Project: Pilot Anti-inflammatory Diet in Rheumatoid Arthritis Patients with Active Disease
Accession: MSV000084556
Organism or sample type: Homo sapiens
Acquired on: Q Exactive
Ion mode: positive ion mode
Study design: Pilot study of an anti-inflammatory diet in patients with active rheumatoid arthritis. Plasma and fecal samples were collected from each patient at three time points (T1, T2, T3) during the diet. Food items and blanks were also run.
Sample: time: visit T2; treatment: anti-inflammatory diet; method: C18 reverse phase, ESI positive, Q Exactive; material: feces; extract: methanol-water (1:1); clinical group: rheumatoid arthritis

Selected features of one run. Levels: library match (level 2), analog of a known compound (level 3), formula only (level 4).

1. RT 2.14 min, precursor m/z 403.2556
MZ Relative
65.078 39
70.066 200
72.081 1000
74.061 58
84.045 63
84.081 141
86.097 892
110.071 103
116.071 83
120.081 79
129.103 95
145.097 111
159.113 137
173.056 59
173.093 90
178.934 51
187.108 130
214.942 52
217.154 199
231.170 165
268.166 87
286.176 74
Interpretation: Peaks explained: 86.097 C5H12N+, 72.081 C4H10N+, 70.066 C4H8N+. Ion C18H35N4O6+, likely [M+H]+ of C18H34N4O6; structure open.

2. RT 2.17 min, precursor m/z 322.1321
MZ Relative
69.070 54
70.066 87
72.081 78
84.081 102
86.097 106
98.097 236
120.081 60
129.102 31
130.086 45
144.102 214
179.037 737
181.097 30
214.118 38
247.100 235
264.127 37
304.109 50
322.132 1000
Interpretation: Main product ions: 179.037 C9H8ClN2+, 98.097 C6H12N+. Ion C16H21ClN3O2+, likely [M+H]+ of C16H20ClN3O2; structure open. Class: Quinolines and derivatives.
Candidates for C16H20ClN3O2 [M+H]+, with the chance of each: CC(CCCNC(=O)CO)Nc1ccnc2cc(Cl)ccc12: 0.15 | CC(CCCNCC(=O)O)Nc1ccnc2cc(Cl)ccc12 (in silico): 0.13 | something else: 0.72

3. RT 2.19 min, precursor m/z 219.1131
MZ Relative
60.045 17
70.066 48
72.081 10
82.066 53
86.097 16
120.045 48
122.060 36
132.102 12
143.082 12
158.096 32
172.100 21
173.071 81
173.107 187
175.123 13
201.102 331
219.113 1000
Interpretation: Fragments: 201.102 C12H13N2O+, 173.107 C11H13N2+, 173.071 C10H9N2O+. Ion C12H15N2O2+, likely [M+H]+ of C12H14N2O2; structure open.
Candidates for C12H14N2O2 [M+H]+, with the chance of each: O=C1c2ccccc2NC(O)C2CCCN12 (in silico): 0.23 | 2-(2,3,4,5-tetrahydropyridin-6-ylamino)benzoic acid, O=C(O)c1ccccc1NC1=NCCCC1: 0.03 | something else: 0.74

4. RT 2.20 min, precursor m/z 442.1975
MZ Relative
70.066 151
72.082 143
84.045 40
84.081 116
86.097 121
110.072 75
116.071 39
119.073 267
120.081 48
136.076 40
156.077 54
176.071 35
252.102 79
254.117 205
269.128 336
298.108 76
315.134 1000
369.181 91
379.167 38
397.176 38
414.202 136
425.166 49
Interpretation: Main product ions: 315.134 C17H19N2O4+, 269.128 C16H17N2O2+, 70.066 C4H8N+. Ion C23H28N3O6+, likely [M+H]+ of C23H27N3O6; structure open. Class: Carboxylic acids and derivatives.
Candidates for C23H27N3O6 [M+H]+, with the chance of each: CC(C)C1NC(=O)C(N)Cc2ccc(O)c(c2)Oc2ccc(cc2)CC(C(=O)O)NC1=O (in silico): 0.17 | something else: 0.83

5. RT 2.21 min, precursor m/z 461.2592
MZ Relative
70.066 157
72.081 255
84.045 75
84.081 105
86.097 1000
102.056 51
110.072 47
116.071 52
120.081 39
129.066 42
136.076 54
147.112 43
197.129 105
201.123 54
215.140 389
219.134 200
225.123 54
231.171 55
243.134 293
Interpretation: Fragment formulas: 243.134 C11H19N2O4+, 215.140 C10H19N2O3+, 86.097 C5H12N+. The ion is C20H37N4O8+.

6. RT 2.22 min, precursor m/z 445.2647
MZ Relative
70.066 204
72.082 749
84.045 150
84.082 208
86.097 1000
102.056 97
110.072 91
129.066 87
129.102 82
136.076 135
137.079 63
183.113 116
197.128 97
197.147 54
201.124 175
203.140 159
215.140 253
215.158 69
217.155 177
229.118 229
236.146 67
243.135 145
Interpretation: Fragment formulas: 229.118 C10H17N2O4+, 215.140 C10H19N2O3+, 86.097 C5H12N+, 84.082 C5H10N+, 72.082 C4H10N+, 70.066 C4H8N+. Ion C20H37N4O7+, likely [M+H]+ of C20H36N4O7; structure open.
Candidates for C20H36N4O7 [M+H]+, with the chance of each: CC(C)C(N)C(=O)NC(CCC(=O)O)C(=O)NC(C(=O)NC(C(=O)O)C(C)C)C(C)C (in silico): 0.09 | CC(C)C(NC(=O)C(NC(=O)C(NC(=O)C(N)CCC(=O)O)C(C)C)C(C)C)C(=O)O (in silico): 0.03 | something else: 0.88

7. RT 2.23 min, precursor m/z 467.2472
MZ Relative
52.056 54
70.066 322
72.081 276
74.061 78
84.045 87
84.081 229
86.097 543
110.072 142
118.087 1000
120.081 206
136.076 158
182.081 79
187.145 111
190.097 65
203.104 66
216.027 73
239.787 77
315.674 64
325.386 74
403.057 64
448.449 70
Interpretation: Ion C20H36N4NaO7+, likely [M+Na]+ of C20H36N4O7; structure open. Another ion of the same compound would help confirm this.

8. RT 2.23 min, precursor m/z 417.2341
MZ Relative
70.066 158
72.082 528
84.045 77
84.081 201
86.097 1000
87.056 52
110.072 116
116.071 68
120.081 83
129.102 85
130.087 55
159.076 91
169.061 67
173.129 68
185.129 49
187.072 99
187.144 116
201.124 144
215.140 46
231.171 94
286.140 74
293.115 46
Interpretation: Main product ions: 86.097 C5H12N+, 84.081 C5H10N+, 72.082 C4H10N+. Ion C18H33N4O7+, likely [M+H]+ of C18H32N4O7; structure open.

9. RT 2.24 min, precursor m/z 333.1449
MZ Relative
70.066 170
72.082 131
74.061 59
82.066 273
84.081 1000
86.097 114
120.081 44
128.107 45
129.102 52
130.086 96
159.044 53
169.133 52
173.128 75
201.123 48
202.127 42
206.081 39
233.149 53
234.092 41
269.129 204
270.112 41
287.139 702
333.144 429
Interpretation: Tentative composition C17H21N2O5+. Another ion of the same compound would help confirm this.

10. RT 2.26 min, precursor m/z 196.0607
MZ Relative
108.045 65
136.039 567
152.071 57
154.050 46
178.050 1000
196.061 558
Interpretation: Peaks explained: 178.050 C9H8NO3+, 136.039 C7H6NO2+. Ion C9H10NO4+, likely [M+H]+ of C9H9NO4; structure open.

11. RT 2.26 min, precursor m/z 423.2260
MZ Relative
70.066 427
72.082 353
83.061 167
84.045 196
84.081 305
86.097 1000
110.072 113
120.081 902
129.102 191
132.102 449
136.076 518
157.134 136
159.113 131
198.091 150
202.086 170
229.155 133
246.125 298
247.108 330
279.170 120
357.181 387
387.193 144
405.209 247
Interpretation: Peaks explained: 136.076 C8H10NO+, 132.102 C6H14NO2+, 120.081 C8H10N+, 86.097 C5H12N+. Ion C20H31N4O6+, likely [M+H]+ of C20H30N4O6; structure open.

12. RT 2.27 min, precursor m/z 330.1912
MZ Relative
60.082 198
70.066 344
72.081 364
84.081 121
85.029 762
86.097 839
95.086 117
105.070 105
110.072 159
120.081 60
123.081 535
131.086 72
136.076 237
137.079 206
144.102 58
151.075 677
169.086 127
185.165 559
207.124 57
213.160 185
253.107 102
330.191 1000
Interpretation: Peaks explained: 151.075 C9H11O2+, 123.081 C8H11O+, 86.097 C5H12N+, 85.029 C4H5O2+. CAR 9:2;O2, C16H27NO6, [M+H]+; acylcarnitine by its class-specific fragments.

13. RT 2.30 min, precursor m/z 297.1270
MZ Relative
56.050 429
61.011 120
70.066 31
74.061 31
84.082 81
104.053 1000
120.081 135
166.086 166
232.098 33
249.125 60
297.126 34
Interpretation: Fragment formulas: 104.053 C4H10NS+, 56.050 C3H6N+. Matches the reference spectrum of H-Met-Phe-OH. Formula C14H20N2O3S, ion [M+H]+, structure CSCCC(N)C(=O)NC(Cc1ccccc1)C(=O)O. Belongs to Carboxylic acids and derivatives.

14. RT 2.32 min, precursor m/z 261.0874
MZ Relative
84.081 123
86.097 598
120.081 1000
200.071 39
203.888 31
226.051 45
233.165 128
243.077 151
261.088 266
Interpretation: Peaks explained: 243.077 C13H11N2O3+, 226.051 C13H8NO3+, 120.081 C8H10N+. Level 4: C13H13N2O4+.

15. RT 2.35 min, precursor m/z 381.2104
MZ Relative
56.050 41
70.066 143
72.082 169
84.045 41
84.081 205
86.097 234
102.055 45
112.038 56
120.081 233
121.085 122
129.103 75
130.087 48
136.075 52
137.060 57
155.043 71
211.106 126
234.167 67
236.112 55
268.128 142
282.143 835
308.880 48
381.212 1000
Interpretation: Fragment formulas: 282.143 C11H21N3NaO4+, 120.081 C8H10N+, 86.097 C5H12N+, 84.081 C5H10N+, 72.082 C4H10N+, 70.066 C4H8N+. Ion C16H30N4NaO5+, likely [M+Na]+ of C16H30N4O5; structure open.

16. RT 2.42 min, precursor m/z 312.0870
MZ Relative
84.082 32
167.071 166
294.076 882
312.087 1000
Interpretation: Tentative composition C17H14NO5+.

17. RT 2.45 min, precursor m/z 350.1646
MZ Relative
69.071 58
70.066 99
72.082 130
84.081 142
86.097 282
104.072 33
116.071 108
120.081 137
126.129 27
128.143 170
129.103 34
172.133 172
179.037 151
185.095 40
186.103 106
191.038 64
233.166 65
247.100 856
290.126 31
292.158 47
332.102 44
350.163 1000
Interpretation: Assigned ions: 247.100 C14H16ClN2+, 179.037 C9H8ClN2+, 172.133 C9H18NO2+, 128.143 C8H18N+, 86.097 C5H12N+, 84.081 C5H10N+. Ion C18H25ClN3O2+, likely [M+H]+ of C18H24ClN3O2; structure open. Class: Quinolines and derivatives.
Candidates for C18H24ClN3O2 [M+H]+, with the chance of each: CCN(CCCC(C)Nc1ccnc2cc(Cl)ccc12)CC(=O)O (in silico): 0.19 | something else: 0.81

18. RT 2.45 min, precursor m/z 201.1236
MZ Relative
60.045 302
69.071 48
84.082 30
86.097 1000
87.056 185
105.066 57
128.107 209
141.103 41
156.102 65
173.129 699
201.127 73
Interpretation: Peaks explained: 173.129 C8H17N2O2+, 86.097 C5H12N+. The ion is C9H17N2O3+. Class: Carboxylic acids and derivatives.

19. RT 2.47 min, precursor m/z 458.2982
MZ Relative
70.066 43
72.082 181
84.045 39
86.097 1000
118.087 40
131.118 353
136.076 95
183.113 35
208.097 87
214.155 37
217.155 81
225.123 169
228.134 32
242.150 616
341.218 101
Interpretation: Fragment formulas: 242.150 C11H20N3O3+, 131.118 C6H15N2O+, 86.097 C5H12N+, 72.082 C4H10N+. Ion C21H40N5O6+, likely [M+H]+ of C21H39N5O6; structure open. Class: Polypeptides.
Candidates for C21H39N5O6 [M+H]+, with the chance of each: CCC(C)C(N)C(=O)NC(CCC(N)=O)C(=O)NC(C(=O)NC(C(=O)O)C(C)C)C(C)C (in silico): 0.06 | CC(C)CC(N)C(=O)NC(CCC(N)=O)C(=O)NC(C(=O)NC(C(=O)O)C(C)C)C(C)C (in silico): 0.04 | something else: 0.90

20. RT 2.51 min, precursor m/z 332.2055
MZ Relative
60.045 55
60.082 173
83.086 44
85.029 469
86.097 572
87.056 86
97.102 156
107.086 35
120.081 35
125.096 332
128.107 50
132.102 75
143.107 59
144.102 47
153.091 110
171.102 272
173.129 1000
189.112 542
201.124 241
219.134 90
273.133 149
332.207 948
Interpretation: Assigned ions: 189.112 C9H17O4+, 86.097 C5H12N+, 85.029 C4H5O2+. CAR 9:1;O2, C16H29NO6, [M+H]+; acylcarnitine by its class-specific fragments.

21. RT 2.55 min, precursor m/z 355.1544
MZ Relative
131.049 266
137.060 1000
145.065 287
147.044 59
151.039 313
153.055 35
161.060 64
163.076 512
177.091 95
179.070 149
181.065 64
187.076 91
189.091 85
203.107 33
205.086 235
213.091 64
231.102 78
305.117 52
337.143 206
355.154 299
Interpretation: Assigned ions: 163.076 C10H11O2+, 151.039 C8H7O3+, 145.065 C10H9O+, 137.060 C8H9O2+. The ion is C21H23O5+.

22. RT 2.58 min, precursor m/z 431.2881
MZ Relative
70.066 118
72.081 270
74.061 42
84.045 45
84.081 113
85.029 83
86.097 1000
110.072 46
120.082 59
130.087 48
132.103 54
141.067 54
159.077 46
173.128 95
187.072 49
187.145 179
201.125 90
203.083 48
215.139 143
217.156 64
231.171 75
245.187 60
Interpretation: Fragments: 86.097 C5H12N+, 72.081 C4H10N+. Ion C20H39N4O6+, likely [M+H]+ of C20H38N4O6; structure open.

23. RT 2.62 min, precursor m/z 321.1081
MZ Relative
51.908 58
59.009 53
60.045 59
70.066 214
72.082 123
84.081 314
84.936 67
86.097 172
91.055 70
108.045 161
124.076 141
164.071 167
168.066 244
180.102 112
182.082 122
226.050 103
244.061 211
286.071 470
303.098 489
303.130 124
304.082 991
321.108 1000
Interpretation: Assigned ions: 304.082 C15H14NO6+, 303.098 C15H15N2O5+, 286.071 C15H12NO5+. The ion is C15H17N2O6+.

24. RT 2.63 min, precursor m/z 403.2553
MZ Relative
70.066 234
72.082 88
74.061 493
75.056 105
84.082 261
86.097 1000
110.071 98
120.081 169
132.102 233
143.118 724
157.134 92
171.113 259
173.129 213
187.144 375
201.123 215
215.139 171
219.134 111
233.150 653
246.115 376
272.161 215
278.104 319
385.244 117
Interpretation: Fragments: 233.150 C10H21N2O4+, 187.144 C9H19N2O2+, 143.118 C7H15N2O+, 86.097 C5H12N+, 84.082 C5H10N+, 74.061 C3H8NO+. Ion C18H35N4O6+, likely [M+H]+ of C18H34N4O6; structure open. Class: Polypeptides.

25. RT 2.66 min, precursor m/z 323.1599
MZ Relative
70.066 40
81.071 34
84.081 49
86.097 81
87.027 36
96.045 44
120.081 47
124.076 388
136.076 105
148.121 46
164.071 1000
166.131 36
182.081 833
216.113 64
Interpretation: Fragment formulas: 182.081 C9H12NO3+, 164.071 C9H10NO2+, 136.076 C8H10NO+, 124.076 C7H10NO+. Tentative composition C16H23N2O5+.
